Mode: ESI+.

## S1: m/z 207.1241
peaks = [(83.061, 17.7, "C4H7N2+"), (83.104, 2.4), (84.045, 5.3, "C4H6NO+"), (87.996, 2.4), (98.864, 2.5), (115.964, 37.1), (124.087, 27.9, "C6H10N3+"), (125.072, 3.5), (133.975, 15.5), (142.992, 3.2), (148.087, 46.5, "C8H10N3+"), (165.114, 100.0, "C8H13N4+"), (166.098, 45.8, "C8H12N3O+"), (207.125, 41.2, "precursor")]
Annotation: The ion is C10H15N4O+. Observed at 11.7 min.

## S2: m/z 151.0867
peaks = [(66.046, 5.7), (68.050, 9.9, "C4H6N+"), (72.882, 4.6), (109.076, 13.1, "C6H9N2+"), (110.060, 21.7, "C6H8NO+"), (110.071, 13.2), (124.087, 12.0), (151.087, 100.0, "precursor")]
Annotation: The ion is C8H11N2O+. Observed at 11.7 min.

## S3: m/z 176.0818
peaks = [(56.068, 2.1), (74.973, 2.0), (94.856, 2.2), (107.060, 4.9, "C6H7N2+"), (133.076, 2.6, "C8H9N2+"), (134.071, 11.4, "C7H8N3+"), (135.055, 4.4, "C7H7N2O+"), (135.092, 4.8), (136.100, 4.0), (148.087, 4.2, "C8H10N3+"), (153.935, 2.5), (176.082, 100.0, "precursor")]
Annotation: The ion is C9H10N3O+. Observed at 11.8 min.

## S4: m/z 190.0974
peaks = [(107.061, 10.6, "C6H7N2+"), (108.044, 1.7, "C6H6NO+"), (108.055, 2.0, "C5H6N3+"), (125.070, 2.7, "C6H9N2O+"), (147.091, 1.3, "C9H11N2+"), (148.087, 18.4, "C8H10N3+"), (149.071, 9.4, "C8H9N2O+"), (149.080, 9.1), (150.065, 1.4, "C7H8N3O+"), (162.102, 2.1, "C9H12N3+"), (172.086, 8.0, "C10H10N3+"), (173.082, 6.8), (190.096, 100.0, "precursor")]
Annotation: The ion is C10H12N3O+. Observed at 11.8 min.

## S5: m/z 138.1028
peaks = [(56.050, 2.2, "C3H6N+"), (57.045, 1.8, "C2H5N2+"), (72.937, 1.0), (80.050, 1.5, "C5H6N+"), (90.948, 1.0), (96.081, 1.4, "C6H10N+"), (97.076, 7.0, "C5H9N2+"), (98.060, 1.3), (98.071, 0.9, "C4H8N3+"), (98.096, 0.8, "C6H12N+"), (114.948, 0.8), (121.076, 3.9, "C7H9N2+"), (132.959, 1.3), (138.102, 100.0, "precursor")]
Annotation: The ion is C7H12N3+. Observed at 11.8 min.

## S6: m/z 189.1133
peaks = [(66.034, 5.1, "C4H4N+"), (107.060, 48.5, "C6H7N2+"), (121.966, 2.9), (138.993, 27.5), (148.087, 52.1, "C8H10N3+"), (148.977, 16.9), (149.071, 2.5), (164.991, 4.5), (165.985, 1.4), (165.995, 3.3), (167.024, 6.0), (172.087, 20.1, "C10H10N3+"), (179.007, 6.1), (189.114, 100.0, "precursor")]
Annotation: The ion is C10H13N4+. Observed at 11.8 min.

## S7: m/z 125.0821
peaks = [(83.060, 48.2, "C4H7N2+"), (84.045, 5.5), (84.056, 10.0, "C3H6N3+"), (84.064, 5.2), (84.081, 3.4), (107.060, 14.9), (125.082, 100.0, "precursor")]
Annotation: C5H9N4+; most likely C5H8N4 as [M+H]+. No structure assigned. Observed at 11.8 min.
Chance of each structure for C5H8N4 [M+H]+: 4,6-dimethyl-1,3,5-triazin-2-amine, Cc1nc(C)nc(N)n1 11%; something else 89%

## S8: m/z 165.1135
peaks = [(64.928, 5.4), (66.034, 4.8, "C4H4N+"), (83.060, 75.1, "C4H7N2+"), (105.954, 3.2), (107.060, 15.7, "C6H7N2+"), (123.092, 4.8, "C7H11N2+"), (123.964, 26.8), (124.087, 32.0, "C6H10N3+"), (125.071, 3.6), (125.082, 9.3, "C5H9N4+"), (141.975, 7.6), (142.967, 6.0), (148.087, 72.8, "C8H10N3+"), (165.114, 100.0, "precursor")]
Annotation: The ion is C8H13N4+. Observed at 11.8 min.

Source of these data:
Mass spectrometer: Q Exactive
Method: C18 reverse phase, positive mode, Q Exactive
Run type: blank
Title: ONR Primary - plasma
